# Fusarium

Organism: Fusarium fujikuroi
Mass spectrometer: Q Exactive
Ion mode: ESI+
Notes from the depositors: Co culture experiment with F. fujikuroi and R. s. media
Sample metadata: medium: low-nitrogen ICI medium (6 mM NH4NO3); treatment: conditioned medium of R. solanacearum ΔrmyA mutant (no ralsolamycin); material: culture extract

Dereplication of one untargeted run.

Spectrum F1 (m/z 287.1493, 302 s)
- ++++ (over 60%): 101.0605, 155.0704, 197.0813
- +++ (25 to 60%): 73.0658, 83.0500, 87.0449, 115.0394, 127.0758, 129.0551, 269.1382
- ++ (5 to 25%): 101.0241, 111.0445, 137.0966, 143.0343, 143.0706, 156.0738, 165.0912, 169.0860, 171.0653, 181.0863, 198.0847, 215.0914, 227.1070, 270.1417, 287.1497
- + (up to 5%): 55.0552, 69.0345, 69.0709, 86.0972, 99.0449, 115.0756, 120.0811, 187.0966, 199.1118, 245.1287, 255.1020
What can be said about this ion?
Precursor ion composition C14H23O6+; no structure assigned.
Assigned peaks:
  287.1497 = C14H23O6+ precursor
  269.1382 = C14H21O5+ (loss of H2O)
  215.0914 = C10H15O5+ (loss of C4H8O)
  197.0813 = C10H13O4+ (loss of C4H10O2)
  187.0966 = C9H15O4+
  181.0863 = C10H13O3+
  171.0653 = C8H11O4+
  169.0860 = C9H13O3+
  165.0912 = C10H13O2+
  155.0704 = C8H11O3+
  143.0706 = C7H11O3+
  143.0343 = C6H7O4+
  137.0966 = C9H13O+
  129.0551 = C6H9O3+
  127.0758 = C7H11O2+
  115.0756 = C6H11O2+
  115.0394 = C5H7O3+
  111.0445 = C6H7O2+
  101.0605 = C5H9O2+
  101.0241 = C4H5O3+
  99.0449 = C5H7O2+
  87.0449 = C4H7O2+
  83.0500 = C5H7O+
  73.0658 = C4H9O+
  69.0709 = C5H9+

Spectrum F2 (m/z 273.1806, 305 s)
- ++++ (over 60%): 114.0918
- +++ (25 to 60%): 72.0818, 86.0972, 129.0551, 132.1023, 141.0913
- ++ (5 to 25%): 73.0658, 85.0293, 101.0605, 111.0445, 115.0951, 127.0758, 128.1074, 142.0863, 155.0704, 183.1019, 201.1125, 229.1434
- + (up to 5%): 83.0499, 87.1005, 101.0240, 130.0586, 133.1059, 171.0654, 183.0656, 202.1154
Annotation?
Ion C13H25N2O4+, likely [M+H]+ of C13H24N2O4; structure open.
Assigned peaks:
  229.1434 = C12H21O4+ (loss of CH4N2)
  201.1125 = C10H17O4+ (loss of C3H8N2)
  183.1019 = C10H15O3+ (loss of C3H10N2O)
  155.0704 = C8H11O3+
  142.0863 = C7H12NO2+
  141.0913 = C8H13O2+
  132.1023 = C6H14NO2+
  129.0551 = C6H9O3+
  128.1074 = C7H14NO+
  127.0758 = C7H11O2+
  114.0918 = C6H12NO+
  111.0445 = C6H7O2+
  101.0605 = C5H9O2+
  86.0972 = C5H12N+
  85.0293 = C4H5O2+
  73.0658 = C4H9O+
  72.0818 = C4H10N+

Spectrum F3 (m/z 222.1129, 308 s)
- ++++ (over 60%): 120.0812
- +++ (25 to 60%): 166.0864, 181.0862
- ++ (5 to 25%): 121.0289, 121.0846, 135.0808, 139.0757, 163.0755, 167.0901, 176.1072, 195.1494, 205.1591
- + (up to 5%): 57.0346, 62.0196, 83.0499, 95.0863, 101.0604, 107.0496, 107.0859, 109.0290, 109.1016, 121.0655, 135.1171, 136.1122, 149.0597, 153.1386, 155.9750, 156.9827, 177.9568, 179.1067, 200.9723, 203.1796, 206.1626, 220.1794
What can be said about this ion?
The ion is C12H16NO3+.
Assigned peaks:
  181.0862 = C10H13O3+ (loss of C2H3N)
  176.1072 = C11H14NO+ (loss of CH2O2)
  166.0864 = C9H12NO2+ (loss of C3H4O)
  163.0755 = C10H11O2+ (loss of C2H5NO)
  139.0757 = C8H11O2+ (loss of C4H5NO)
  135.0808 = C9H11O+ (loss of C3H5NO2)
  121.0289 = C7H5O2+
  120.0812 = C8H10N+

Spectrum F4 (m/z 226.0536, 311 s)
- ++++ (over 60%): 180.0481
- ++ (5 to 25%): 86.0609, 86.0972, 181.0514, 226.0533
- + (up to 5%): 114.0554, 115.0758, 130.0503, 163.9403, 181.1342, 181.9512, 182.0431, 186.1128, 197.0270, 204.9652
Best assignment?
C10H12NO3S+ fits the precursor and fragments; [M+H]+ of C10H11NO3S. Structure not assigned.
Assigned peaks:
  226.0533 = C10H12NO3S+ precursor
  180.0481 = C9H10NOS+ (loss of CH2O2)
  130.0503 = C5H8NO3+ (loss of C5H4S)
  86.0609 = C4H8NO+

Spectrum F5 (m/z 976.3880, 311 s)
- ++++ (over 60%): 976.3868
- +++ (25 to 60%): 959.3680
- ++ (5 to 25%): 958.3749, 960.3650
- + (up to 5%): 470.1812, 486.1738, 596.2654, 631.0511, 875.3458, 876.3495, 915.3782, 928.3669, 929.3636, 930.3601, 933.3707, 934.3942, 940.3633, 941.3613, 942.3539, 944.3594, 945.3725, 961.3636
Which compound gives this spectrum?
Unassigned.

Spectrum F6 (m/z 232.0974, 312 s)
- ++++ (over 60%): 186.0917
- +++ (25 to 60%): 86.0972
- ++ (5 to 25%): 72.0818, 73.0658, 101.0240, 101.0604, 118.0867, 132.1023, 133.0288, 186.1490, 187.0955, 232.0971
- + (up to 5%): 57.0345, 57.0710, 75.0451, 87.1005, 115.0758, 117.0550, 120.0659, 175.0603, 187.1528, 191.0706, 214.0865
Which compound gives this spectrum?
Tentative composition C13H14NO3+.
Assigned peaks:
  232.0971 = C13H14NO3+ precursor
  186.0917 = C12H12NO+ (loss of CH2O2)
  133.0288 = C8H5O2+ (loss of C5H9NO)
  101.0604 = C5H9O2+
  101.0240 = C4H5O3+
  73.0658 = C4H9O+

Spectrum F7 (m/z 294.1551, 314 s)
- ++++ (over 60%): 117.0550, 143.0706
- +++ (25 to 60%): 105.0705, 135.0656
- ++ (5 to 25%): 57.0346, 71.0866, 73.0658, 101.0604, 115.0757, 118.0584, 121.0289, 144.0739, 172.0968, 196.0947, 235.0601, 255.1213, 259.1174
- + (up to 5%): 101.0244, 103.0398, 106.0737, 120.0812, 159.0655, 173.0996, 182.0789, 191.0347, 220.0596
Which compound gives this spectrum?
Ion C12H24NO7+, likely [M+NH4]+ of C12H20O7; structure open.
Assigned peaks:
  259.1174 = C12H19O6+ (loss of H2O + NH3)
  172.0968 = C8H14NO3+
  143.0706 = C7H11O3+
  135.0656 = C5H11O4+
  121.0289 = C7H5O2+
  117.0550 = C5H9O3+
  115.0757 = C6H11O2+
  105.0705 = C8H9+
  101.0604 = C5H9O2+
  73.0658 = C4H9O+
  71.0866 = C5H11+
  57.0346 = C3H5O+

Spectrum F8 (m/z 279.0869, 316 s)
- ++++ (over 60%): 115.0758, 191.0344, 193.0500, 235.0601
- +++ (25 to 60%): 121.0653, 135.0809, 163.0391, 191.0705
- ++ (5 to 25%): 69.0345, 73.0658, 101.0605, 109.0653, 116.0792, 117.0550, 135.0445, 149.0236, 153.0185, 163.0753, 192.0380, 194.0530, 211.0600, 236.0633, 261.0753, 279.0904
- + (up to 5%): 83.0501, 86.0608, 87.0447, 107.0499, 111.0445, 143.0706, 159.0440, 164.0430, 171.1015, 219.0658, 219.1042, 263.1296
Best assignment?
Level 4: C14H15O6+.
Assigned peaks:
  279.0904 = C14H15O6+ precursor
  235.0601 = C12H11O5+ (loss of C2H4O)
  219.0658 = C12H11O4+ (loss of C2H4O2)
  211.0600 = C10H11O5+ (loss of C4H4O)
  193.0500 = C10H9O4+ (loss of C4H6O2)
  191.0705 = C11H11O3+ (loss of C3H4O3)
  191.0344 = C10H7O4+ (loss of C4H8O2)
  163.0753 = C10H11O2+
  163.0391 = C9H7O3+
  159.0440 = C10H7O2+
  153.0185 = C7H5O4+
  149.0236 = C8H5O3+
  135.0809 = C9H11O+
  135.0445 = C8H7O2+
  121.0653 = C8H9O+
  117.0550 = C5H9O3+
  115.0758 = C6H11O2+
  109.0653 = C7H9O+
  101.0605 = C5H9O2+
  87.0447 = C4H7O2+
  73.0658 = C4H9O+
  69.0345 = C4H5O+

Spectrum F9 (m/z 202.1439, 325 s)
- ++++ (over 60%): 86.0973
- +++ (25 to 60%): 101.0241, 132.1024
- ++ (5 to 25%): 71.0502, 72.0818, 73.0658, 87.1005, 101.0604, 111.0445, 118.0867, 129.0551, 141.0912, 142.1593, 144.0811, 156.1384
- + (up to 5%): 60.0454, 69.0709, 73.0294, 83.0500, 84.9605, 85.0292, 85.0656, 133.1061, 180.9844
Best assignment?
Ion C10H20NO3+, likely [M+H]+ of C10H19NO3; structure open.
Assigned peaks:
  156.1384 = C9H18NO+ (loss of CH2O2)
  141.0912 = C8H13O2+ (loss of C2H7NO)
  132.1024 = C6H14NO2+ (loss of C4H6O)
  129.0551 = C6H9O3+ (loss of C4H11N)
  118.0867 = C5H12NO2+ (loss of C5H8O)
  111.0445 = C6H7O2+ (loss of C4H13NO)
  101.0604 = C5H9O2+
  101.0241 = C4H5O3+
  86.0973 = C5H12N+
  85.0656 = C5H9O+
  73.0658 = C4H9O+
  72.0818 = C4H10N+
  71.0502 = C4H7O+

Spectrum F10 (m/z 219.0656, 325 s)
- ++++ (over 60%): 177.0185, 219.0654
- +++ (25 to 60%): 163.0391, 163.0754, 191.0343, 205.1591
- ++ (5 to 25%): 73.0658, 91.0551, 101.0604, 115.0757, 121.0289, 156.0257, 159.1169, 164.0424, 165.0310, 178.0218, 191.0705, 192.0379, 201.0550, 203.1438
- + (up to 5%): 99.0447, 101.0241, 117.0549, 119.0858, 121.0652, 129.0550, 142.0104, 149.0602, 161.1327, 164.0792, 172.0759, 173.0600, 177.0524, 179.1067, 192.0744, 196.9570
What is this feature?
The ion is C12H11O4+.
Assigned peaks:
  219.0654 = C12H11O4+ precursor
  201.0550 = C12H9O3+ (loss of H2O)
  191.0705 = C11H11O3+ (loss of CO)
  191.0343 = C10H7O4+ (loss of C2H4)
  177.0185 = C9H5O4+ (loss of C3H6)
  163.0754 = C10H11O2+ (loss of C2O2)
  163.0391 = C9H7O3+ (loss of C3H4O)
  121.0289 = C7H5O2+ (loss of C5H6O2)
  91.0551 = C7H7+

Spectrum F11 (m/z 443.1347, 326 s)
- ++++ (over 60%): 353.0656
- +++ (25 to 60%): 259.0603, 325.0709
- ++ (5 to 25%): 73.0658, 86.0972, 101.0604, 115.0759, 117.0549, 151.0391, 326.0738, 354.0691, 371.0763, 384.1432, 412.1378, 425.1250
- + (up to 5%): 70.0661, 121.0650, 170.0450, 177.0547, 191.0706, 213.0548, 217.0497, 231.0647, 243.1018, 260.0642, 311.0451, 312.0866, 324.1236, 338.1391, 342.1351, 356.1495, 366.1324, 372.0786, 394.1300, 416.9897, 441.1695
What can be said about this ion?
Ion C17H16FN10O4+; neutral C17H15FN10O4, RDBE 15; structure open.
Assigned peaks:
  425.1250 = C17H14FN10O3+ (loss of H2O)
  371.0763 = C13H8FN10O3+ (loss of C4H8O)
  353.0656 = C13H6FN10O2+ (loss of C4H10O2)
  151.0391 = C8H7O3+
  117.0549 = C5H9O3+
  115.0759 = C6H11O2+
  101.0604 = C5H9O2+
  73.0658 = C4H9O+
  70.0661 = C4H8N+

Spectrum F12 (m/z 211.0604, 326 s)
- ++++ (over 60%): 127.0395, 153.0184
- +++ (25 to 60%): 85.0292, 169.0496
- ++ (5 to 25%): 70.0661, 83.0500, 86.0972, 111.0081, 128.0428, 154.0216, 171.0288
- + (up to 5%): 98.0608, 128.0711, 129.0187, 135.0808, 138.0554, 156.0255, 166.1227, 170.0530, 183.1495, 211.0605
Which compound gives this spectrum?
Precursor ion composition C10H11O5+; no structure assigned.
Assigned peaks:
  211.0605 = C10H11O5+ precursor
  171.0288 = C7H7O5+ (loss of C3H4)
  169.0496 = C8H9O4+ (loss of C2H2O)
  153.0184 = C7H5O4+ (loss of C3H6O)
  129.0187 = C5H5O4+ (loss of C5H6O)
  127.0395 = C6H7O3+ (loss of C4H4O2)
  111.0081 = C5H3O3+
  85.0292 = C4H5O2+
  83.0500 = C5H7O+

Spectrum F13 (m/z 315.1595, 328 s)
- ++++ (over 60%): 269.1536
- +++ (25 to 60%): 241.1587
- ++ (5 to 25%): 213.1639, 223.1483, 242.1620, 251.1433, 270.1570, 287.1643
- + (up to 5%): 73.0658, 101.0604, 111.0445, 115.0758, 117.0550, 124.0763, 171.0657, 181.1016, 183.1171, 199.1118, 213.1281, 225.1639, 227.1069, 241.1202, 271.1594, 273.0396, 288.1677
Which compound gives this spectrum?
The ion is C19H23O4+.
Assigned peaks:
  287.1643 = C18H23O3+ (loss of CO)
  269.1536 = C18H21O2+ (loss of CH2O2)
  251.1433 = C18H19O+ (loss of CH2O2 + H2O)
  241.1587 = C17H21O+ (loss of C2H2O3)
  223.1483 = C17H19+ (loss of C2H4O4)
  213.1639 = C16H21+

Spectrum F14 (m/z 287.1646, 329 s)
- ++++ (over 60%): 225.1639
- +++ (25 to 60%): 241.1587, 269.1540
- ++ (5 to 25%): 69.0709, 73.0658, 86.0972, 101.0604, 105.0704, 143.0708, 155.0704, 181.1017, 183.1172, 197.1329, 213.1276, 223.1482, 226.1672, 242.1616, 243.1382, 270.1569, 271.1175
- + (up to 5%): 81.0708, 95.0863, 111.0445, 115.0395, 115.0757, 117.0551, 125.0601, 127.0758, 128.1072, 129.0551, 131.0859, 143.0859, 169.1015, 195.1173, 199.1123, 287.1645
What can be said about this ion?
The ion is C18H23O3+.
Assigned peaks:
  287.1645 = C18H23O3+ precursor
  269.1540 = C18H21O2+ (loss of H2O)
  243.1382 = C16H19O2+ (loss of C2H4O)
  241.1587 = C17H21O+ (loss of CH2O2)
  225.1639 = C17H21+ (loss of CH2O3)
  223.1482 = C17H19+ (loss of CH2O2 + H2O)
  213.1276 = C15H17O+ (loss of C3H6O2)
  197.1329 = C15H17+ (loss of C3H6O3)
  195.1173 = C15H15+ (loss of C3H8O3)
  183.1172 = C14H15+
  181.1017 = C14H13+
  155.0704 = C8H11O3+
  143.0708 = C7H11O3+
  125.0601 = C7H9O2+
  117.0551 = C5H9O3+
  105.0704 = C8H9+
  101.0604 = C5H9O2+
  81.0708 = C6H9+
  73.0658 = C4H9O+
  69.0709 = C5H9+

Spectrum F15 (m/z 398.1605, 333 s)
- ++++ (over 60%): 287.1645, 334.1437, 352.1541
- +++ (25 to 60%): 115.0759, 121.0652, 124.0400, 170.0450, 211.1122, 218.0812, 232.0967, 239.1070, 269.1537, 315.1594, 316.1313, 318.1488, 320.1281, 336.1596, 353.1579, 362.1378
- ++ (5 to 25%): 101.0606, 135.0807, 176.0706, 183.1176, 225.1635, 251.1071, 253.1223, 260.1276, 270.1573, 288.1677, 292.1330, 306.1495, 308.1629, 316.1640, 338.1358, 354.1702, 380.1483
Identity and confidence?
Tentative composition C22H24NO6+.
Assigned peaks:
  354.1702 = C21H24NO4+ (loss of CO2)
  352.1541 = C21H22NO4+ (loss of CH2O2)
  336.1596 = C21H22NO3+ (loss of CH2O3)
  334.1437 = C21H20NO3+ (loss of CH2O2 + H2O)
  320.1281 = C20H18NO3+ (loss of C2H6O3)
  318.1488 = C21H20NO2+ (loss of CH4O4)
  316.1313 = C18H20O5+•
  315.1594 = C19H23O4+ (loss of C3HNO2)
  306.1495 = C20H20NO2+ (loss of C2H4O4)
  292.1330 = C19H18NO2+
  269.1537 = C18H21O2+
  253.1223 = C17H17O2+
  251.1071 = C17H15O2+
  239.1070 = C16H15O2+
  232.0967 = C13H14NO3+
  218.0812 = C12H12NO3+
  211.1122 = C15H15O+
  183.1176 = C14H15+
  176.0706 = C10H10NO2+
  170.0450 = C7H8NO4+
  135.0807 = C9H11O+
  124.0400 = C6H6NO2+
  121.0652 = C8H9O+
  115.0759 = C6H11O2+
  101.0606 = C5H9O2+

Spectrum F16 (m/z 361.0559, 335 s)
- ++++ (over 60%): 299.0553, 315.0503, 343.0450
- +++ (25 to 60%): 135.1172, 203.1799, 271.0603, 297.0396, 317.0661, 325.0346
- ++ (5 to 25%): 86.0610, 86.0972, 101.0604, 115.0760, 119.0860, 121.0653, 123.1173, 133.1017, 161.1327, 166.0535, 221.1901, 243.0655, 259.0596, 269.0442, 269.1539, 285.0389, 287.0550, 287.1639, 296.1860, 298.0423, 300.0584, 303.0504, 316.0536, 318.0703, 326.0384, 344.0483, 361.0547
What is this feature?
Ion C17H13O9+, likely [M+H]+ of C17H12O9; structure open.
Assigned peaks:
  361.0547 = C17H13O9+ precursor
  343.0450 = C17H11O8+ (loss of H2O)
  325.0346 = C17H9O7+ (loss of 2 H2O)
  317.0661 = C16H13O7+ (loss of CO2)
  315.0503 = C16H11O7+ (loss of CH2O2)
  303.0504 = C15H11O7+ (loss of C2H2O2)
  299.0553 = C16H11O6+ (loss of CH2O3)
  297.0396 = C16H9O6+ (loss of CH2O2 + H2O)
  287.0550 = C15H11O6+ (loss of C2H2O3)
  271.0603 = C15H11O5+ (loss of C2H2O4)
  243.0655 = C14H11O4+

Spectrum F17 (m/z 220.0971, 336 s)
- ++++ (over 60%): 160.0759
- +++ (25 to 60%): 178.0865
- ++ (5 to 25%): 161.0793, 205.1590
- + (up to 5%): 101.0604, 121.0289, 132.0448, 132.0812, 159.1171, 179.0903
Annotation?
The ion is C12H14NO3+.
Assigned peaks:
  178.0865 = C10H12NO2+ (loss of C2H2O)
  160.0759 = C10H10NO+ (loss of C2H4O2)
  132.0812 = C9H10N+ (loss of C3H4O3)

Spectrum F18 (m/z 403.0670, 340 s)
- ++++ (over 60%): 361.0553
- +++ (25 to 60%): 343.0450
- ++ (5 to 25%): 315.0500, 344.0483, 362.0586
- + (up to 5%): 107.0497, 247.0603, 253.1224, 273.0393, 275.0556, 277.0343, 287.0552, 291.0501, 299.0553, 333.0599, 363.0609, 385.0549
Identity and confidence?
The ion is best explained as C19H15O10+.
Assigned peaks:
  361.0553 = C17H13O9+ (loss of C2H2O)
  343.0450 = C17H11O8+ (loss of C2H4O2)
  315.0500 = C16H11O7+ (loss of C3H4O3)
